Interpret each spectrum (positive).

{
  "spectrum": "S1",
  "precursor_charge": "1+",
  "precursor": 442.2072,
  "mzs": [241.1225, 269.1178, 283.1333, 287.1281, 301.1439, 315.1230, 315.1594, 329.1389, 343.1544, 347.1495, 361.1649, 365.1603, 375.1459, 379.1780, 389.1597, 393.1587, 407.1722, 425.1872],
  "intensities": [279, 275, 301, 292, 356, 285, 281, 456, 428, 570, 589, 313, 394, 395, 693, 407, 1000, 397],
  "ann": ["C16H17O2+", "", "C18H19O3+", "", "C18H21O4+", "C18H19O5+", "C19H23O4+", "C19H21O5+", "C20H23O5+", "C19H23O6+", "C20H25O6+", "C19H25O7+", "C20H23O7+", "", "C21H25O7+", "", "C21H27O8+", ""]
}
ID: C21H32NO9+; most likely C21H28O9 as [M+NH4]+. No structure assigned. Observed at 6.1 min.

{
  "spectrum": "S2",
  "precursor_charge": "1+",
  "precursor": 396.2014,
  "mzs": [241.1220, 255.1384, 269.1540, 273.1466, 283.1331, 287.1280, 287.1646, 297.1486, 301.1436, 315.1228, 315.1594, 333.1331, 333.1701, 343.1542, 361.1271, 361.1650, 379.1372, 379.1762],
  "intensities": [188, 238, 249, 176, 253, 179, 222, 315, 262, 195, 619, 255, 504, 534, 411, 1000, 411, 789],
  "ann": ["", "C17H19O2+", "C18H21O2+", "", "C18H19O3+", "C17H19O4+", "C18H23O3+", "C19H21O3+", "C18H21O4+", "C18H19O5+", "C19H23O4+", "", "C19H25O5+", "C20H23O5+", "", "C20H25O6+", "", "C20H27O7+"]
}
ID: C20H30NO7+; most likely C20H26O7 as [M+NH4]+. No structure assigned. Observed at 6.2 min.

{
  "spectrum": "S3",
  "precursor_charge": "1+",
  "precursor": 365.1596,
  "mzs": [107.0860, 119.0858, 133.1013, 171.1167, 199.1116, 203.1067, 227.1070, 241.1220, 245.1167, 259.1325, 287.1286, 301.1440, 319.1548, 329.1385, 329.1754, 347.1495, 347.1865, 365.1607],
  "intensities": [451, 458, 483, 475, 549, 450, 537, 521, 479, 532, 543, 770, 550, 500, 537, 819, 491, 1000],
  "ann": ["C8H11+", "C9H11+", "C10H13+", "C13H15+", "C14H15O+", "C13H15O2+", "C15H15O2+", "", "", "", "C17H19O4+", "C18H21O4+", "C18H23O5+", "C19H21O5+", "", "C19H23O6+", "", "C19H25O7+ (precursor)"]
}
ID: Ion formula C19H25O7+; adduct and structure open. Observed at 6.2 min.

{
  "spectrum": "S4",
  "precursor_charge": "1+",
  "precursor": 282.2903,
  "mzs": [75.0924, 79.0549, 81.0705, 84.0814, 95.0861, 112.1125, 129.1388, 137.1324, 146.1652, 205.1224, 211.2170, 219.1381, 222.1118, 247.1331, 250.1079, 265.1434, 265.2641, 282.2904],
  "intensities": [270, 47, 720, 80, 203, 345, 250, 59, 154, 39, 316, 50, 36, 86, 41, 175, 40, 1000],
  "ann": ["C3H11N2+", "C6H7+", "C6H9+", "C5H10N+", "C7H11+", "C7H14N+", "C7H17N2+", "C10H17+", "C7H20N3+", "", "C13H27N2+", "", "", "", "", "", "C17H33N2+", "C17H36N3+ (precursor)"]
}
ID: C17H36N3+; most likely C17H35N3 as [M+H]+. No structure assigned. Observed at 6.3 min.
Possible structures for C17H35N3 [M+H]+ (probability): 0.08 CC(C)=CCCC(C)=CCNCCCNCCCCN (in silico); 0.06 CC(C)=CCCC(C)=CCNCCCCNCCCN (in silico); 0.86 none of these

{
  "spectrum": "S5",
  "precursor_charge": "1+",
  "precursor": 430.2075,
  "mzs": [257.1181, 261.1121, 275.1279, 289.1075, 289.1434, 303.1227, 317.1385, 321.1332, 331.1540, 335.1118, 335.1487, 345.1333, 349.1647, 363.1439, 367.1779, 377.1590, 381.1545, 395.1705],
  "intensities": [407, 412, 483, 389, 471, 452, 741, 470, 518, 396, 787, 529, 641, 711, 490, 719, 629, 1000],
  "ann": ["", "", "", "", "C17H21O4+", "C17H19O5+", "C18H21O5+", "", "", "", "", "C19H21O6+", "C19H25O6+", "C19H23O7+", "", "", "C19H25O8+", "C20H27O8+"]
}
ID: C20H32NO9+; most likely C20H28O9 as [M+NH4]+. No structure assigned. Observed at 6.3 min.

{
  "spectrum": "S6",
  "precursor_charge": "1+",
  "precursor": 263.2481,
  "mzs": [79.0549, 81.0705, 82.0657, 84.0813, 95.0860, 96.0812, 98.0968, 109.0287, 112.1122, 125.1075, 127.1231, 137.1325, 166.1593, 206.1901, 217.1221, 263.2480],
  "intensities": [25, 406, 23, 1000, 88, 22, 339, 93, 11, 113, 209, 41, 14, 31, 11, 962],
  "ann": ["", "C6H9+", "", "C5H10N+", "C7H11+", "", "C6H12N+", "", "", "C7H13N2+", "C7H15N2+", "C10H17+", "", "", "", "C17H31N2+ (precursor)"]
}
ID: Ion formula C17H31N2+; adduct and structure open. Observed at 6.6 min.

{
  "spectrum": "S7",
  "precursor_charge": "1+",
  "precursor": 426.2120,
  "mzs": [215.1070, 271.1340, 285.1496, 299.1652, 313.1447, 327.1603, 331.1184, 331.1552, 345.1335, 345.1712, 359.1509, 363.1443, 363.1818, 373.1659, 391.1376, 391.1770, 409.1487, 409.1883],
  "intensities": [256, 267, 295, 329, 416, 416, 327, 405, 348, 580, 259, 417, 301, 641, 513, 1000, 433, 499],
  "ann": ["C14H15O2+", "", "C18H21O3+", "C19H23O3+", "C19H21O4+", "C20H23O4+", "C18H19O6+", "C19H23O5+", "C19H21O6+", "C20H25O5+", "C20H23O6+", "C19H23O7+", "C20H27O6+", "C21H25O6+", "", "C21H27O7+", "", ""]
}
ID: C21H32NO8+; most likely C21H28O8 as [M+NH4]+. No structure assigned. Observed at 6.1 min.

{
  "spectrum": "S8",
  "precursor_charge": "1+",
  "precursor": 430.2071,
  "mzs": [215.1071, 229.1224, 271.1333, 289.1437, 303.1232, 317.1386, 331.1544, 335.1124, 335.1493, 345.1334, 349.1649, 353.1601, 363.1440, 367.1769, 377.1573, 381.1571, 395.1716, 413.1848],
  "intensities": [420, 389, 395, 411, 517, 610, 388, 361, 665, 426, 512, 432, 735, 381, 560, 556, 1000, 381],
  "ann": ["C14H15O2+", "C15H17O2+", "C17H19O3+", "C17H21O4+", "C17H19O5+", "C18H21O5+", "C19H23O5+", "", "C18H23O6+", "C19H21O6+", "C19H25O6+", "C18H25O7+", "C19H23O7+", "C19H27O7+", "", "", "C20H27O8+", ""]
}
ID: Ion formula C20H32NO9+; adduct and structure open. Observed at 6.4 min.

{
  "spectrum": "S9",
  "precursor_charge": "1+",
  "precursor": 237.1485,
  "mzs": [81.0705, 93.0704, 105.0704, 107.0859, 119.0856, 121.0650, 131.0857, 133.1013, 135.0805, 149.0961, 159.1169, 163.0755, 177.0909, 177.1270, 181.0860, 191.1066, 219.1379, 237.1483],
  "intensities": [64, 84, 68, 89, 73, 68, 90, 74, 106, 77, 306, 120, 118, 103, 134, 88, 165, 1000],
  "ann": ["C6H9+", "C7H9+", "C8H9+", "C8H11+", "C9H11+", "C8H9O+", "C10H11+", "C10H13+", "C9H11O+", "C10H13O+", "C12H15+", "C10H11O2+", "C11H13O2+", "C12H17O+", "", "C12H15O2+", "C14H19O2+", "C14H21O3+ (precursor)"]
}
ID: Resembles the [M+H]+ spectrum of Damsin (C=C1C(=O)OC2C1CCC(C)C1CCC(=O)C12C, m/z 249.1485); the precursor differs by -C. 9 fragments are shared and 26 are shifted. That gives C14H20O3 ([M+H]+). The scaffold is a hypothesis. Observed at 6.2 min.

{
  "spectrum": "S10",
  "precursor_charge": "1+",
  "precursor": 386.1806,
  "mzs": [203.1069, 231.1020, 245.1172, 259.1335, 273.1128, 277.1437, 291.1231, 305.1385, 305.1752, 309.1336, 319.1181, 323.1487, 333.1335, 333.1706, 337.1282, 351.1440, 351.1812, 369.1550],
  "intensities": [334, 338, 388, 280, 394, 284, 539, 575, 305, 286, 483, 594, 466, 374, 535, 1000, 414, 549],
  "ann": ["C13H15O2+", "", "C15H17O3+", "C16H19O3+", "C16H17O4+", "C16H21O4+", "C16H19O5+", "C17H21O5+", "", "C16H21O6+", "C17H19O6+", "", "C18H21O6+", "", "C17H21O7+", "C18H23O7+", "", "C18H25O8+"]
}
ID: C18H28NO8+; most likely C18H24O8 as [M+NH4]+. No structure assigned. Observed at 6.2 min.

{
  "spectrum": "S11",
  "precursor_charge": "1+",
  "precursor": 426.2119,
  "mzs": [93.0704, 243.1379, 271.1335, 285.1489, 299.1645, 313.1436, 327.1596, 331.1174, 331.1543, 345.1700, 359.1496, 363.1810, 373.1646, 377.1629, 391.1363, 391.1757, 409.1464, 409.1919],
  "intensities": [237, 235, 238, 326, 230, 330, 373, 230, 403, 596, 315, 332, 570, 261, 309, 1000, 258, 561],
  "ann": ["C7H9+", "C16H19O2+", "", "C18H21O3+", "C19H23O3+", "C19H21O4+", "C20H23O4+", "", "C19H23O5+", "C20H25O5+", "C20H23O6+", "C20H27O6+", "C21H25O6+", "", "", "C21H27O7+", "", ""]
}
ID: C21H32NO8+; most likely C21H28O8 as [M+NH4]+. No structure assigned. Observed at 6.4 min.

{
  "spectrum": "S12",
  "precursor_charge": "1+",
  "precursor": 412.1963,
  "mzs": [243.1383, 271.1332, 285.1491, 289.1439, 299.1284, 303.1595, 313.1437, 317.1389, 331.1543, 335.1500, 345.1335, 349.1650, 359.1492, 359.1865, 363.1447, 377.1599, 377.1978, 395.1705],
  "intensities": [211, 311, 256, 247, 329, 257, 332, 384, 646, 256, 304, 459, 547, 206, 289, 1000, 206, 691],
  "ann": ["C16H19O2+", "C17H19O3+", "C18H21O3+", "C17H21O4+", "C18H19O4+", "C18H23O4+", "C19H21O4+", "C18H21O5+", "C19H23O5+", "C18H23O6+", "C19H21O6+", "C19H25O6+", "C20H23O6+", "", "C19H23O7+", "C20H25O7+", "", "C20H27O8+"]
}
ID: C20H30NO8+; most likely C20H26O8 as [M+NH4]+. No structure assigned. Observed at 6.1 min.

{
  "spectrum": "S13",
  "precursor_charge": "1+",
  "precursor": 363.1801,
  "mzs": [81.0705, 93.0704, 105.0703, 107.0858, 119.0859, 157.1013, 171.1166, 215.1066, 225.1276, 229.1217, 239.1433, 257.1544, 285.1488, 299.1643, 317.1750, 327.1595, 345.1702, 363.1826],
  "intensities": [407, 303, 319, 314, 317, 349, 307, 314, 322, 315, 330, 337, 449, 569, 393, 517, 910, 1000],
  "ann": ["C6H9+", "C7H9+", "C8H9+", "C8H11+", "C9H11+", "C12H13+", "C13H15+", "C14H15O2+", "C16H17O+", "", "C17H19O+", "C17H21O2+", "C18H21O3+", "C19H23O3+", "C19H25O4+", "C20H23O4+", "C20H25O5+", "C20H27O6+ (precursor)"]
}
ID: Ion formula C20H27O6+; adduct and structure open. Observed at 6.6 min.

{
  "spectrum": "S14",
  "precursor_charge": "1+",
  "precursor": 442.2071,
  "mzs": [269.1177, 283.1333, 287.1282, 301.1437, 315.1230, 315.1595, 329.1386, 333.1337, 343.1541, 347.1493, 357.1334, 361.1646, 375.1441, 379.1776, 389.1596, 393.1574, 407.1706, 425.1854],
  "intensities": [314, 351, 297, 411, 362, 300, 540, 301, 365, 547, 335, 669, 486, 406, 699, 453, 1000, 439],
  "ann": ["", "C18H19O3+", "", "C18H21O4+", "C18H19O5+", "C19H23O4+", "C19H21O5+", "C18H21O6+", "C20H23O5+", "C19H23O6+", "C20H21O6+", "C20H25O6+", "C20H23O7+", "", "C21H25O7+", "", "C21H27O8+", ""]
}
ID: C21H32NO9+; most likely C21H28O9 as [M+NH4]+. No structure assigned. Observed at 6.2 min.

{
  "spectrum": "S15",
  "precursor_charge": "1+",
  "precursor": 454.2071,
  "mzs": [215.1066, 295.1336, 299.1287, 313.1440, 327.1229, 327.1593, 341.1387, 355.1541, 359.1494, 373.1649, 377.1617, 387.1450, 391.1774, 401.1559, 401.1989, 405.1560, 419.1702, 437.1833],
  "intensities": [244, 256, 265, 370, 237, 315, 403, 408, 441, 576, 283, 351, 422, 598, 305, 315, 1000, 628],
  "ann": ["C14H15O2+", "C19H19O3+", "", "C19H21O4+", "C19H19O5+", "C20H23O4+", "C20H21O5+", "C21H23O5+", "C20H23O6+", "C21H25O6+", "C20H25O7+", "C21H23O7+", "C21H27O7+", "", "", "C21H25O8+", "C22H27O8+", ""]
}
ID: C22H32NO9+; most likely C22H28O9 as [M+NH4]+. No structure assigned. Likely class: Prenol lipids. Observed at 6.1 min.

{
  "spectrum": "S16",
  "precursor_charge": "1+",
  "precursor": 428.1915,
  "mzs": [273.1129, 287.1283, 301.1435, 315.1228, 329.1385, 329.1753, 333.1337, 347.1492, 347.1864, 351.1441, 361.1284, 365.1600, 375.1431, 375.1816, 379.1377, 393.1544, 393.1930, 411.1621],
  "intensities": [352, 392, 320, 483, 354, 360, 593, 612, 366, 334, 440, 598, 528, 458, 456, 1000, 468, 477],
  "ann": ["", "C17H19O4+", "C18H21O4+", "C18H19O5+", "C19H21O5+", "", "C18H21O6+", "C19H23O6+", "", "C18H23O7+", "C19H21O7+", "C19H25O7+", "", "", "", "C20H25O8+", "", ""]
}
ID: C20H30NO9+; most likely C20H26O9 as [M+NH4]+. No structure assigned. Observed at 6.1 min.

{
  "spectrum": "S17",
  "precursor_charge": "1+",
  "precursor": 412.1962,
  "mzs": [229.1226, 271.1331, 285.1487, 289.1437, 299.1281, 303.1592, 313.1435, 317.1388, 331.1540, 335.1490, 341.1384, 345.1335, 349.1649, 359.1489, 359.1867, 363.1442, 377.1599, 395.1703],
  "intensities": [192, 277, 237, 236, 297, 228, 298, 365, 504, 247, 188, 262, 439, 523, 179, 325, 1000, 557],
  "ann": ["C15H17O2+", "C17H19O3+", "C18H21O3+", "C17H21O4+", "C18H19O4+", "C18H23O4+", "C19H21O4+", "C18H21O5+", "", "C18H23O6+", "C20H21O5+", "C19H21O6+", "C19H25O6+", "", "", "C19H23O7+", "C20H25O7+", "C20H27O8+"]
}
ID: C20H30NO8+; most likely C20H26O8 as [M+NH4]+. No structure assigned. Observed at 6.2 min.

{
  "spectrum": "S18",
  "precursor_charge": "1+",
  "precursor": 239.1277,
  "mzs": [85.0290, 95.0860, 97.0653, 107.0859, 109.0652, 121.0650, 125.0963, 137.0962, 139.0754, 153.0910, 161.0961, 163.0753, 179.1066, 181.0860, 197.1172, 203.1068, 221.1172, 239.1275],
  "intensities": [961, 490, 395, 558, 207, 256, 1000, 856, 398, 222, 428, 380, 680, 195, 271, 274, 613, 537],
  "ann": ["C4H5O2+", "C7H11+", "C6H9O+", "C8H11+", "C7H9O+", "C8H9O+", "C8H13O+", "C9H13O+", "C8H11O2+", "C9H13O2+", "C11H13O+", "C10H11O2+", "C11H15O2+", "C10H13O3+", "C11H17O3+", "C13H15O2+", "C13H17O3+", "C13H19O4+ (precursor)"]
}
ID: C13H19O4+; most likely C13H18O4 as [M+H]+. No structure assigned. Observed at 6.0 min.

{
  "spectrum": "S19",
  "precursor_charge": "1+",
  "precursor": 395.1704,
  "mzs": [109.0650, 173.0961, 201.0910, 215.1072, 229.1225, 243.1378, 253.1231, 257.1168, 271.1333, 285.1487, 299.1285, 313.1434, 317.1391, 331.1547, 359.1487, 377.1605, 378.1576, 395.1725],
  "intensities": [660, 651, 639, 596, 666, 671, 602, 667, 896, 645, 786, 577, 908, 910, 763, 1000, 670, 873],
  "ann": ["C7H9O+", "C12H13O+", "C13H13O2+", "C14H15O2+", "C15H17O2+", "C16H19O2+", "C17H17O2+", "", "C17H19O3+", "C18H21O3+", "C18H19O4+", "", "C18H21O5+", "C19H23O5+", "", "C20H25O7+", "", "C20H27O8+ (precursor)"]
}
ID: C20H27O8+; most likely C20H26O8 as [M+H]+. No structure assigned. Observed at 6.4 min.

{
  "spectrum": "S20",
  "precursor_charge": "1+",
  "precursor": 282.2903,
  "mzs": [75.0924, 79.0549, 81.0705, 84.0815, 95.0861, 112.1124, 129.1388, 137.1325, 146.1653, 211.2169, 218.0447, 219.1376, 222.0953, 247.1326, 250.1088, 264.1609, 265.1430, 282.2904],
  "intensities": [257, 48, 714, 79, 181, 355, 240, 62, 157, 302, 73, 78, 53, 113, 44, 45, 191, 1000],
  "ann": ["C3H11N2+", "C6H7+", "C6H9+", "C5H10N+", "C7H11+", "C7H14N+", "C7H17N2+", "C10H17+", "C7H20N3+", "C13H27N2+", "", "", "", "", "", "", "", "C17H36N3+ (precursor)"]
}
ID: C17H36N3+; most likely C17H35N3 as [M+H]+. No structure assigned. Observed at 6.2 min.
Possible structures for C17H35N3 [M+H]+ (probability): 0.08 CC(C)=CCCC(C)=CCNCCCNCCCCN (in silico); 0.06 CC(C)=CCCC(C)=CCNCCCCNCCCN (in silico); 0.86 none of these

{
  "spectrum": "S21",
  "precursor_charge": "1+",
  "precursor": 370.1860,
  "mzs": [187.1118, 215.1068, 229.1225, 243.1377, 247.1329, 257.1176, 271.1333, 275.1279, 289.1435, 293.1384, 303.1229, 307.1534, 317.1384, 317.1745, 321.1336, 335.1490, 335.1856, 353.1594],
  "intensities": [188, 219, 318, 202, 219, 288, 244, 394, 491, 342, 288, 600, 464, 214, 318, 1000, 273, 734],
  "ann": ["C13H15O+", "", "C15H17O2+", "C16H19O2+", "C15H19O3+", "C16H17O3+", "C17H19O3+", "C16H19O4+", "C17H21O4+", "C16H21O5+", "C17H19O5+", "", "C18H21O5+", "", "C17H21O6+", "C18H23O6+", "", ""]
}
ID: C18H28NO7+; most likely C18H24O7 as [M+NH4]+. No structure assigned. Observed at 6.4 min.

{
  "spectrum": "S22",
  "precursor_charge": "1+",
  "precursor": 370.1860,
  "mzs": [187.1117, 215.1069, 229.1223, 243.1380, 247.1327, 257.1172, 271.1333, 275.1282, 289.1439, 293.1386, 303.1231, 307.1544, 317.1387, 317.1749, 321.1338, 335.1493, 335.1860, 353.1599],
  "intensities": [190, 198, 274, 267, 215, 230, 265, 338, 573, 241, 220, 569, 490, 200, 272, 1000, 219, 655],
  "ann": ["C13H15O+", "", "C15H17O2+", "C16H19O2+", "C15H19O3+", "C16H17O3+", "C17H19O3+", "C16H19O4+", "C17H21O4+", "C16H21O5+", "C17H19O5+", "C17H23O5+", "C18H21O5+", "", "C17H21O6+", "C18H23O6+", "", "C18H25O7+"]
}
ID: C18H28NO7+; most likely C18H24O7 as [M+NH4]+. No structure assigned. Observed at 6.1 min.

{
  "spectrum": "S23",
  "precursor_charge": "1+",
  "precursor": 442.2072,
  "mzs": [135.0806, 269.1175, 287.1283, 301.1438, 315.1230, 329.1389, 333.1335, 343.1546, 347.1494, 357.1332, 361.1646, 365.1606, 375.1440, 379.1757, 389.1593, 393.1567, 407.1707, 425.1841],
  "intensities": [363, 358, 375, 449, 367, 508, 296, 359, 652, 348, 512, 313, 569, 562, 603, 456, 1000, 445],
  "ann": ["C9H11O+", "", "", "C18H21O4+", "C18H19O5+", "C19H21O5+", "C18H21O6+", "C20H23O5+", "C19H23O6+", "", "C20H25O6+", "C19H25O7+", "C20H23O7+", "C20H27O7+", "", "C20H25O8+", "C21H27O8+", ""]
}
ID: C21H32NO9+; most likely C21H28O9 as [M+NH4]+. No structure assigned. Observed at 6.4 min.

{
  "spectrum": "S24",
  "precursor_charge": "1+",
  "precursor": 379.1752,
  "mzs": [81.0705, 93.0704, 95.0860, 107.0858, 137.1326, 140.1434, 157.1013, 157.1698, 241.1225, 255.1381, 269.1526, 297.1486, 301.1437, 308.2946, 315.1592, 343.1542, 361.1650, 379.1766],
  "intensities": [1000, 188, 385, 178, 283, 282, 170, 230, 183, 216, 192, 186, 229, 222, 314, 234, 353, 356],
  "ann": ["C6H9+", "C7H9+", "C7H11+", "C8H11+", "C10H17+", "", "C12H13+", "", "C16H17O2+", "C17H19O2+", "", "C19H21O3+", "C18H21O4+", "", "C19H23O4+", "C20H23O5+", "C20H25O6+", "C20H27O7+ (precursor)"]
}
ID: Precursor ion composition C20H27O7+; no structure assigned. Observed at 6.2 min.

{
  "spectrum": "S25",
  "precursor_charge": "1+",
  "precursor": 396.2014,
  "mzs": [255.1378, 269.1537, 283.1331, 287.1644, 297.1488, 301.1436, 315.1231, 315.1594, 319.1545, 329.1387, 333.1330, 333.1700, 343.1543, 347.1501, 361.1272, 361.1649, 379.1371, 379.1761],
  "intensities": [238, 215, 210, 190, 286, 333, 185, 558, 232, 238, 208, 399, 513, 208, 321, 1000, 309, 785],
  "ann": ["C17H19O2+", "C18H21O2+", "C18H19O3+", "C18H23O3+", "C19H21O3+", "C18H21O4+", "C18H19O5+", "C19H23O4+", "C18H23O5+", "C19H21O5+", "", "C19H25O5+", "C20H23O5+", "C19H23O6+", "", "C20H25O6+", "", "C20H27O7+"]
}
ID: C20H30NO7+; most likely C20H26O7 as [M+NH4]+. No structure assigned. Observed at 6.3 min.

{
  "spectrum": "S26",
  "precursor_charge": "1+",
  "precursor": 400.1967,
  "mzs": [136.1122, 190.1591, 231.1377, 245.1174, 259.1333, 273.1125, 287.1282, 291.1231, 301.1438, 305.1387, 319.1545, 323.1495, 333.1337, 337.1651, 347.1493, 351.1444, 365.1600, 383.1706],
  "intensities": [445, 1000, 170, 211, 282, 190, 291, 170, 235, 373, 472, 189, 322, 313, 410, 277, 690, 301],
  "ann": ["", "C13H20N+", "C15H19O2+", "", "C16H19O3+", "C16H17O4+", "C17H19O4+", "C16H19O5+", "C18H21O4+", "C17H21O5+", "C18H23O5+", "C17H23O6+", "C18H21O6+", "C18H25O6+", "C19H23O6+", "C18H23O7+", "C19H25O7+", "C19H27O8+"]
}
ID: Ion formula C19H30NO8+; adduct and structure open. Observed at 6.3 min.

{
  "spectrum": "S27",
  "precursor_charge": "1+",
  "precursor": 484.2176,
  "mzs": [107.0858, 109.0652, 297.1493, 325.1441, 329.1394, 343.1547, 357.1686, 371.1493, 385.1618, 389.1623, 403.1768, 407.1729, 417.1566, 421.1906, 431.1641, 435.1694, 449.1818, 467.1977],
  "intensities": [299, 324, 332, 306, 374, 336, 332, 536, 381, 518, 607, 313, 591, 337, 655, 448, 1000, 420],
  "ann": ["C8H11+", "C7H9O+", "", "C20H21O4+", "", "C20H23O5+", "", "C21H23O6+", "", "", "C22H27O7+", "", "C22H25O8+", "", "", "", "C23H29O9+", ""]
}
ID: C23H34NO10+; most likely C23H30O10 as [M+NH4]+. No structure assigned. Observed at 6.2 min.

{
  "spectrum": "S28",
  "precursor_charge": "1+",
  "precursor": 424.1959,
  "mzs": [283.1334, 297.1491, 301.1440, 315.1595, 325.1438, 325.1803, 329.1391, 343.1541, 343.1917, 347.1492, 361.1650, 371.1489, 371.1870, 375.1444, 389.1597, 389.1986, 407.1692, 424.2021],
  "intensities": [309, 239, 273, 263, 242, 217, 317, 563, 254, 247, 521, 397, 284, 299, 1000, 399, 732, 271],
  "ann": ["C18H19O3+", "C19H21O3+", "C18H21O4+", "C19H23O4+", "C20H21O4+", "", "C19H21O5+", "C20H23O5+", "", "C19H23O6+", "C20H25O6+", "", "", "C20H23O7+", "C21H25O7+", "", "", "C21H30NO8+ (precursor)"]
}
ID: Ion formula C21H30NO8+; adduct and structure open. Observed at 6.3 min.

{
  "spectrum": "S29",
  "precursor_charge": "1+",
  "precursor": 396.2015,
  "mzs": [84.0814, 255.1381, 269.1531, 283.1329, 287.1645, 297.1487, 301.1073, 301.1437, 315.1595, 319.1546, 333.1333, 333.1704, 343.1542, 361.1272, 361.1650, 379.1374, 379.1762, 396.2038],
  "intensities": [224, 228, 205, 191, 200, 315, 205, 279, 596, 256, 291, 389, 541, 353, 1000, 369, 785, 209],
  "ann": ["", "C17H19O2+", "", "C18H19O3+", "C18H23O3+", "C19H21O3+", "C17H17O5+", "C18H21O4+", "C19H23O4+", "C18H23O5+", "C18H21O6+", "C19H25O5+", "C20H23O5+", "", "C20H25O6+", "", "C20H27O7+", "C20H30NO7+ (precursor)"]
}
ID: Ion formula C20H30NO7+; adduct and structure open. Observed at 6.1 min.

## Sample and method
Source given for the study: environmental samples
Acquired on: Q Exactive
Preparation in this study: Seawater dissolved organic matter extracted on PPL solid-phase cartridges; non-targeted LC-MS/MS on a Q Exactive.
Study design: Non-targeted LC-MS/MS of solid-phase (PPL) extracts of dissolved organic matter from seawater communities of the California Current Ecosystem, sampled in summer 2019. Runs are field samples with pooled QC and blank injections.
Extract: PPL solid-phase extraction
Setting: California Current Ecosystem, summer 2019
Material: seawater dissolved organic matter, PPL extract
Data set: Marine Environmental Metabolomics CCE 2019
